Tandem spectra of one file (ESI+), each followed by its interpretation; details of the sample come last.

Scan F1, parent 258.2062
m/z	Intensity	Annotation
55.0547	56	C4H7+
57.9780	38
67.0545	53	C5H7+
81.0701	229	C6H9+
83.0855	97	C6H11+
93.0700	68	C7H9+
95.0857	85	C7H11+
97.1010	64	C7H13+
112.0518	52
121.1009	72	C9H13+
140.0682	87
163.1481	278	C12H19+ (loss of C2H9NO3)
173.1333	65	C13H17+ (loss of CH11NO3)
180.1743	240	C12H22N+ (loss of C2H6O3)
226.1803	999	C13H24NO2+ (loss of CH4O)
Ion C14H28NO3+, likely [M+H]+ of C14H27NO3; structure open. Retention time: 309 s.

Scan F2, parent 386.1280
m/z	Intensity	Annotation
68.0498	13	C4H6N+
106.0651	51	C7H8N+
108.0444	58	C6H6NO+
156.0114	81	C6H6NO2S+
157.0483	50
202.0973	24	C11H12N3O+
215.0926	23	C11H11N4O+
229.1083	550	C12H13N4O+
230.1160	233	C12H14N4O+•
231.1237	288	C12H15N4O+
232.1269	13
245.1052	11
293.0705	55	C12H13N4O3S+ (loss of C6H7N)
305.1281	14
311.0793	17
320.1507	42
386.1281	999	C18H20N5O3S+ (precursor)
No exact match. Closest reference: Sulfapyrazole, Cc1cc(NS(=O)(=O)c2ccc(N)cc2)n(-c2ccccc2)n1 ([M+H]+ 329.1067), shifted by +57.0215 (+C2H3NO). So [M+H]+ of C18H19N5O3S. The formula is firmer than the structure. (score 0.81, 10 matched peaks). Retention time: 310 s.

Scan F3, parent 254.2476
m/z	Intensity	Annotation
57.0704	64	C4H9+
67.0544	46	C5H7+
69.0702	77	C5H9+
71.0494	54	C4H7O+
81.0699	205	C6H9+
83.0855	75	C6H11+
84.9597	45
85.0650	44	C5H9O+
86.0601	62	C4H8NO+
93.0695	66	C7H9+
95.0853	213	C7H11+
97.0650	46	C6H9O+
100.0755	396	C5H10NO+
105.0695	44	C8H9+
107.0854	71	C8H11+
109.1009	144	C8H13+
119.0856	66	C9H11+
121.1010	54	C9H13+
135.1165	52	C10H15+
195.1373	163
237.1852	73
254.2474	999	C16H32NO+ (precursor)
Composition C16H32NO+; not identified further. Retention time: 310 s.

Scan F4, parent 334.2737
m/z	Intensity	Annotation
84.9597	27
246.8531	10
277.1755	8
288.2672	31	C20H34N+ (loss of CH2O2)
316.2631	337	C21H34NO+ (loss of H2O)
317.2657	40
334.2734	999	C21H36NO2+ (precursor)
Composition C21H36NO2+; not identified further. Retention time: 311 s.

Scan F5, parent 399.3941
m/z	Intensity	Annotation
67.0546	77	C5H7+
95.0854	56	C7H11+
100.1121	999	C6H14N+
117.1385	276	C6H17N2+
129.0546	115
142.8181	64
297.9509	69
381.3843	844	C24H49N2O+ (loss of H2O)
382.3865	124
399.3932	466	C24H51N2O2+ (precursor)
Ion C24H51N2O2+, likely [M+H]+ of C24H50N2O2; structure open. Retention time: 330 s.
Chance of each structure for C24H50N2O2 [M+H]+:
  N-(6-aminohexyl)-12-hydroxyoctadecanamide, CCCCCCC(O)CCCCCCCCCCC(=O)NCCCCCCN (0.30)
  CCCCCCCCCCCCCCCC(O)CC(=O)NCCCCCCN (in silico) (0.04)
  CCCCCCCCC(O)CCCCCCCCC(=O)NCCCCCCN (in silico) (0.03)
  not listed (0.63)

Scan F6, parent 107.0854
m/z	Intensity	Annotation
65.0389	160	C5H5+ (loss of C3H6)
67.0545	52	C5H7+ (loss of C3H4)
79.0544	156	C6H7+ (loss of C2H4)
80.0496	23
85.0069	78
91.0542	884	C7H7+ (loss of CH4)
92.0574	20
105.0699	425
107.0855	999	C8H11+ (precursor)
Composition C8H11+; not identified further. Retention time: 335 s.

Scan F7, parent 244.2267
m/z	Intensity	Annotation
55.0548	27	C4H7+
57.0704	67	C4H9+
58.0650	26
62.0604	999	C2H8NO+
68.9403	23
71.0857	55	C5H11+
81.0700	63	C6H9+
83.0857	36
95.0856	117	C7H11+
121.1006	30
226.2173	55	C14H28NO+ (loss of H2O)
227.2005	141	C14H27O2+ (loss of NH3)
244.2274	87	C14H30NO2+ (precursor)
[M+H]+ of N-lauroylethanolamine (C14H29NO2); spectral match. CCCCCCCCCCCC(=O)NCCO Chain, branch and double-bond positions are not determined. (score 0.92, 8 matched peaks). Retention time: 342 s.

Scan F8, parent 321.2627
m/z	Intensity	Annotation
57.0703	165	C4H9+
69.0702	46	C5H9+
71.0858	350	C5H11+
73.0651	31
85.1012	242	C6H13+
89.0597	999
107.0700	57	C4H11O3+
130.0863	44
133.0858	294
151.0966	38
177.1121	48
195.1228	124	C8H19O5+
Ion C17H37O5+, likely [M+H]+ of C17H36O5; structure open. Class: Organooxygen compounds. Retention time: 355 s.
Chance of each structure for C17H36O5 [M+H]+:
  2-[2-[2-(2-nonoxyethoxy)ethoxy]ethoxy]ethanol, CCCCCCCCCOCCOCCOCCOCCO (0.30)
  2-[2-[2-[2-(7-methyloctoxy)ethoxy]ethoxy]ethoxy]ethanol, CC(C)CCCCCCOCCOCCOCCOCCO (0.04)
  not listed (0.66)

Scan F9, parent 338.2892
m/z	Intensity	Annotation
57.0703	159	C4H9+
69.0450	33
69.0702	37
71.0860	290	C5H11+
84.9598	77
85.1012	183	C6H13+
89.0598	999
93.0703	39
132.9205	31
133.0856	337
177.1114	73
195.1227	330	C8H19O5+
232.9278	175
321.2638	187	C17H37O5+ (loss of NH3)
Ion C17H40NO5+, likely [M+NH4]+ of C17H36O5; structure open. Class: Organooxygen compounds. Retention time: 356 s.
Chance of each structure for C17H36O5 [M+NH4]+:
  2-[2-[2-(2-nonoxyethoxy)ethoxy]ethoxy]ethanol, CCCCCCCCCOCCOCCOCCOCCO (0.29)
  2-[2-[2-[2-(7-methyloctoxy)ethoxy]ethoxy]ethoxy]ethanol, CC(C)CCCCCCOCCOCCOCCOCCO (0.18)
  2-[2-[2-[2-(6-methyloctoxy)ethoxy]ethoxy]ethoxy]ethanol, CCC(C)CCCCCOCCOCCOCCOCCO (0.09)
  not listed (0.44)

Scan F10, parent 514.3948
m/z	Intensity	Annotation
57.0704	152	C4H9+
69.0702	42	C5H9+
71.0858	376	C5H11+
73.0649	72	C4H9O+
85.1012	216	C6H13+
87.0441	46	C4H7O2+
89.0597	999	C4H9O2+
117.0910	64	C6H13O2+
127.1484	40
130.0862	24
133.0859	541	C6H13O3+
171.1748	22
177.1121	159	C8H17O4+
215.2006	81	C13H27O2+
259.2275	47	C15H31O3+
497.3685	43	C25H53O9+ (loss of NH3)
Ion C25H56NO9+, likely [M+NH4]+ of C25H52O9; structure open. Class: Organooxygen compounds. Retention time: 357 s.
Chance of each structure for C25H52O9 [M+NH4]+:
  CCCCCCCCCOCCOCCOCCOCCOCCOCCOCCOCCO (0.46)
  CC(C)CCCCCCOCCOCCOCCOCCOCCOCCOCCOCCO (in silico) (0.03)
  not listed (0.51)

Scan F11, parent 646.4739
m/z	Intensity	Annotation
57.0703	61	C4H9+
59.0497	32
71.0859	307	C5H11+
73.0648	41	C4H9O+
85.1011	211	C6H13+
87.0440	124	C4H7O2+
89.0597	999	C4H9O2+
90.0080	30
117.0909	80	C6H13O2+
133.0858	507	C6H13O3+
141.9765	32
171.1745	50
177.1118	176	C8H17O4+
186.0501	39
215.1996	39	C13H27O2+
259.2266	42	C15H31O3+
355.3630	30
462.9451	40
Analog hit: Polidocanol | CCCCCCCCCCCCOCCOCCOCCOCCOCCOCCOCCOCCOCCO | [M+NH4]+ | delta +46.0055 | +CH2O2. Likely C31H64O12, observed as [M+NH4]+. The scaffold is a hypothesis. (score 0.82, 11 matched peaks). Retention time: 358 s.

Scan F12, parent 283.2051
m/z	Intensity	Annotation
55.0547	66	C4H7+
57.0704	185	C4H9+
67.0546	121	C5H7+
69.0700	108	C5H9+
71.0857	129	C5H11+
81.0699	191	C6H9+
83.0856	88	C6H11+
85.1011	95	C6H13+
93.0698	66	C7H9+
95.0855	252	C7H11+
107.0855	91	C8H11+
109.1012	313	C8H13+
121.1013	97	C9H13+
123.1169	67	C9H15+
135.1164	68	C10H15+
159.0805	345	C11H11O+
161.0961	477	C11H13O+
169.1584	80	C11H21O+
221.0331	55
242.1344	61
265.2156	91
283.2050	999	C20H27O+ (precursor)
Composition C20H27O+; not identified further. Retention time: 372 s.

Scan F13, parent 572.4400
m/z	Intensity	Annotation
52.9707	36
55.0647	36
57.0704	208	C4H9+
59.0497	66	C3H7O+
71.0857	100	C5H11+
85.1012	188	C6H13+
87.0442	58	C4H7O2+
89.0597	999	C4H9O2+
133.0857	421	C6H13O3+
177.1116	61	C8H17O4+
Ion C28H62NO10+, likely [M+NH4]+ of C28H58O10; structure open. Class: Organooxygen compounds. Retention time: 380 s.
Chance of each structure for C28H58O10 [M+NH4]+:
  CCCCCCCCCCOCCOCCOCCOCCOCCOCCOCCOCCOCCO (0.53)
  CC(C)CCCCCCCOCCOCCOCCOCCOCCOCCOCCOCCOCCO (0.04)
  not listed (0.43)

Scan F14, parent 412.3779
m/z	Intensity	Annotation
57.0704	55	C4H9+
62.0605	255	C2H8NO+
67.0546	62	C5H7+
69.0338	230	C4H5O+
69.0704	47	C5H9+
81.0331	56	C5H5O+
83.0492	71	C5H7O+
84.9600	75
102.0913	211	C5H12NO+
109.1008	52	C8H13+
118.8896	50
128.8520	51
129.0544	97	C6H9O3+
255.2320	739	C16H31O2+
272.2581	187	C16H34NO2+
312.2888	889	C19H38NO2+
313.2905	73
340.8354	55
397.9309	52
412.3773	999	C25H50NO3+ (precursor)
Ion C25H50NO3+, likely [M+H]+ of C25H49NO3; structure open. Class: Fatty Acyls. Retention time: 389 s.
Chance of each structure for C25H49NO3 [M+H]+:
  CCCCCCCCCCCCCC(=O)OCCN1C(C)(C)CC(O)CC1(C)C (in silico) (0.20)
  not listed (0.80)

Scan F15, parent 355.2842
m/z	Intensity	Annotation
55.0547	280	C4H7+
57.0340	541	C3H5O+
57.0703	324	C4H9+
67.0546	306	C5H7+
69.0702	784	C5H9+
71.0494	299	C4H7O+
71.0858	181	C5H11+
81.0700	765	C6H9+
83.0857	820	C6H11+
85.1013	498	C6H13+
95.0855	999	C7H11+
97.1012	932	C7H13+
109.1012	722	C8H13+
111.1168	429	C8H15+
113.0961	461	C7H13O+
123.1168	380	C9H15+
135.1165	206	C10H15+
149.1325	185	C11H17+
263.2371	239	C18H31O+ (loss of C3H8O3)
299.2578	352
320.2559	600
355.2841	871	C21H39O4+ (precursor)
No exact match. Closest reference: MG 16:1 ([M+H-H2O]+ 311.2581), shifted by +44.0262 (+C2H4O). Ion formula C21H39O4+. The formula is firmer than the structure. Retention time: 394 s.

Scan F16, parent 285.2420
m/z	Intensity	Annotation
55.0548	149	C4H7+
57.0703	162	C4H9+
67.0547	267	C5H7+
69.0702	441	C5H9+
71.0494	124	C4H7O+
81.0700	640	C6H9+
83.0856	644	C6H11+
93.0699	64	C7H9+
95.0855	999	C7H11+
97.1013	409	C7H13+
109.1013	600	C8H13+
111.1168	135	C8H15+
121.1012	99	C9H13+
123.1169	291	C9H15+
135.1169	181	C10H15+
137.1323	109	C10H17+
149.1326	184	C11H17+
151.1484	103	C11H19+
221.2266	111	C16H29+ (loss of CH2O2 + H2O)
231.2119	110	C17H27+ (loss of 3 H2O)
249.2212	107	C17H29O+ (loss of 2 H2O)
285.2399	112	C17H33O3+ (precursor)
Composition C17H33O3+; not identified further. Retention time: 398 s.

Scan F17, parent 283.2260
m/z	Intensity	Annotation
55.0547	104	C4H7+
57.0704	575	C4H9+
67.0546	270	C5H7+
69.0702	364	C5H9+
71.0859	421	C5H11+
81.0701	412	C6H9+
83.0857	419	C6H11+
85.1014	101	C6H13+
89.0596	117
93.0699	157	C7H9+
95.0492	999	C6H7O+
95.0854	619	C7H11+
97.1012	150	C7H13+
107.0857	300	C8H11+
109.1011	123	C8H13+
121.1012	135	C9H13+
135.1170	176	C10H15+
141.1275	130	C9H17O+
207.1744	156	C14H23O+ (loss of C3H8O2)
242.1352	413
242.2838	610
265.2163	302	C17H29O2+ (loss of H2O)
Composition C17H31O3+; not identified further. Retention time: 401 s.
Chance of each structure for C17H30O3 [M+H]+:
  heptadecane-2,5,8-trione, CCCCCCCCCC(=O)CCC(=O)CCC(C)=O (0.11)
  not listed (0.89)

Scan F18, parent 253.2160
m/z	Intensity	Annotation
55.0547	136	C4H7+
57.0703	247	C4H9+
67.0546	401	C5H7+
69.0701	334	C5H9+
71.0858	259	C5H11+
81.0700	776	C6H9+
83.0856	231	C6H11+
85.1012	102	C6H13+
95.0855	999	C7H11+
97.1011	202	C7H13+
109.1012	595	C8H13+
111.1169	122	C8H15+
121.1015	134	C9H13+
123.1167	295	C9H15+
133.1010	135	C10H13+
135.1165	115	C10H15+
137.0959	112	C9H13O+
137.1322	143	C10H17+
161.1322	103
207.2100	140	C15H27+ (loss of CH2O2)
217.1952	310	C16H25+ (loss of 2 H2O)
235.2056	354	C16H27O+ (loss of H2O)
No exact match. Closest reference: 8-hydroxy-8-(3-octyloxiran-2-yl)octanoic acid, CCCCCCCCC1OC1C(O)CCCCCCC(=O)O ([M+H-2H2O]+ 279.2319), shifted by -26.0157 (-C2H2). That gives C16H29O2+. Treat the relationship as a lead only. Retention time: 407 s.

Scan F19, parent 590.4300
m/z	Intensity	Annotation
57.0703	68	C4H9+
59.0495	71	C3H7O+
64.0413	33
71.0858	363	C5H11+
85.1012	193	C6H13+
87.0441	76	C4H7O2+
89.0597	999
101.0436	39
112.1349	39
121.0649	225	C8H9O+
133.0858	592
135.0799	38
147.0805	81	C10H11O+
165.0913	153	C10H13O2+
177.1123	201
209.1165	42	C12H17O3+
237.9924	42
247.2058	267	C17H27O+
291.2321	179	C19H31O2+
Ion C31H60NO9+, likely [M+NH4]+ of C31H56O9; structure open. Class: Phenol ethers. Retention time: 414 s.
Chance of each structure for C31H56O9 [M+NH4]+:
  CCCCCCCCCc1ccc(OCCOCCOCCOCCOCCOCCOCCOCCO)cc1 (0.42)
  CCCCCCC(C)(C)c1ccc(OCCOCCOCCOCCOCCOCCOCCOCCO)cc1 (0.07)
  CCC(C)CCC(CC)c1ccc(OCCOCCOCCOCCOCCOCCOCCOCCO)cc1 (0.03)
  not listed (0.48)

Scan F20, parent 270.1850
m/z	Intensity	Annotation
57.0340	417	C3H5O+
57.0703	77	C4H9+
69.0702	33
71.0859	36
81.0701	40	C6H9+
83.0858	31
93.0700	26
95.0856	31
172.1117	32
212.1436	101	C15H18N+ (loss of C3H6O)
214.1590	999	C15H20N+ (loss of C3H4O)
215.1624	105
228.2327	94
229.2367	27
270.1859	263	C18H24NO+ (precursor)
Ion C18H24NO+, likely [M+H]+ of C18H23NO; structure open. Retention time: 416 s.

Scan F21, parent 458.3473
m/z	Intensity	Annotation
57.0703	213	C4H9+
69.0340	56	C4H5O+
71.0858	412	C5H11+
81.0700	41	C6H9+
85.1013	208	C6H13+
87.0442	40
89.0598	999
93.0699	71	C7H9+
121.0648	713	C8H9O+
122.0691	37
131.1255	48
133.0858	624
147.0799	85	C10H11O+
165.0910	351	C10H13O2+
177.1116	148
203.0597	43
209.1177	236	C12H17O3+
247.2049	186	C17H27O+
291.2310	76
296.3561	49
315.1798	724	C16H27O6+
441.3189	83	C25H45O6+ (loss of NH3)
Composition C25H48NO6+; not identified further. Class: Benzene and substituted derivatives. Retention time: 418 s.

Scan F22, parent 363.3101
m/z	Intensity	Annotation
52.0125	38
53.0124	34
57.0703	724	C4H9+
59.0496	430	C3H7O+
69.0701	102	C5H9+
71.0858	999	C5H11+
81.0700	68	C6H9+
83.0854	93	C6H11+
85.1010	60	C6H13+
89.0600	59
95.0855	93	C7H11+
97.1012	69	C7H13+
109.1013	70	C8H13+
117.0914	152	C6H13O2+
121.1014	68	C9H13+
133.0859	44
135.1160	40
201.1615	51
273.2541	51
291.2661	81
321.2395	63
322.2429	85
Ion C20H43O5+, likely [M+H]+ of C20H42O5; structure open. Retention time: 427 s.
Chance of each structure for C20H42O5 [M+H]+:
  CCCCC(CC)COCC(C)OCC(C)OCC(C)OCC(C)O (0.16)
  CCCCCCCCOCC(C)OCC(C)OCC(C)OCC(C)O (0.14)
  3,6,9,12-Tetraoxatetracosan-1-ol, CCCCCCCCCCCCOCCOCCOCCOCCO (0.07)
  2-[2-[2-(2-octoxypropoxy)propoxy]propoxy]propan-1-ol, CCCCCCCCOC(C)COC(C)COC(C)COC(C)CO (0.04)
  CCCCC(CC)COC(C)COC(C)COC(C)COC(C)CO (0.03)
  not listed (0.56)

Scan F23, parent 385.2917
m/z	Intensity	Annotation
69.0339	113	C4H5O+
81.0337	468	C5H5O+
87.1213	29
111.0443	31	C6H7O2+
128.9612	25
129.0547	34	C6H9O3+
348.2870	517
349.2896	220
379.0548	28
385.2923	999	C20H42NaO5+ (precursor)
Ion C20H42NaO5+, likely [M+Na]+ of C20H42O5; structure open. Class: Organooxygen compounds. Another ion of the same compound would help confirm this. Retention time: 428 s.

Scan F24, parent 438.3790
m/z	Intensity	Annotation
57.0703	626	C4H9+
71.0859	509	C5H11+
85.1011	300	C6H13+
89.0597	999
96.1194	60
103.0750	84	C5H11O2+
113.1325	65	C8H17+
133.0861	623
177.1119	69
239.1489	353	C10H23O6+
292.2330	68
338.1852	92
397.1598	99
421.3526	288	C23H49O6+ (loss of NH3)
Ion C23H52NO6+, likely [M+NH4]+ of C23H48O6; structure open. Class: Organooxygen compounds. Retention time: 429 s.
Chance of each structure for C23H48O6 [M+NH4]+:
  2-[2-[2-[2-(2-tridecoxyethoxy)ethoxy]ethoxy]ethoxy]ethanol, CCCCCCCCCCCCCOCCOCCOCCOCCOCCO (0.30)
  not listed (0.70)

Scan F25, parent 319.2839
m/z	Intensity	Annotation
57.0704	303	C4H9+
67.0545	85
69.0702	20
71.0858	329	C5H11+
81.0700	152
83.0856	29
85.1012	172	C6H13+
89.0597	999
95.0855	173
97.1010	24	C7H13+
107.0701	45	C4H11O3+
109.1012	90
111.1168	21
123.1161	25
133.0860	160
151.0965	242	C6H15O4+
254.8431	42
255.1264	81
272.8546	26
273.1368	57
288.1957	77
301.2884	22
Formula C18H38O4, ion [M+H]+. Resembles Triethylene Glycol Monododecyl Ether (CCCCCCCCCCCCOCCOCCOCCO) but not peak for peak; possibly an isomer. Chain isomers are possible. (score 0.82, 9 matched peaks). Retention time: 431 s.

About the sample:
Acquired on: Q Exactive
Method: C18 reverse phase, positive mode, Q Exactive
Run type: blank
Project: ONR Primary - plasma
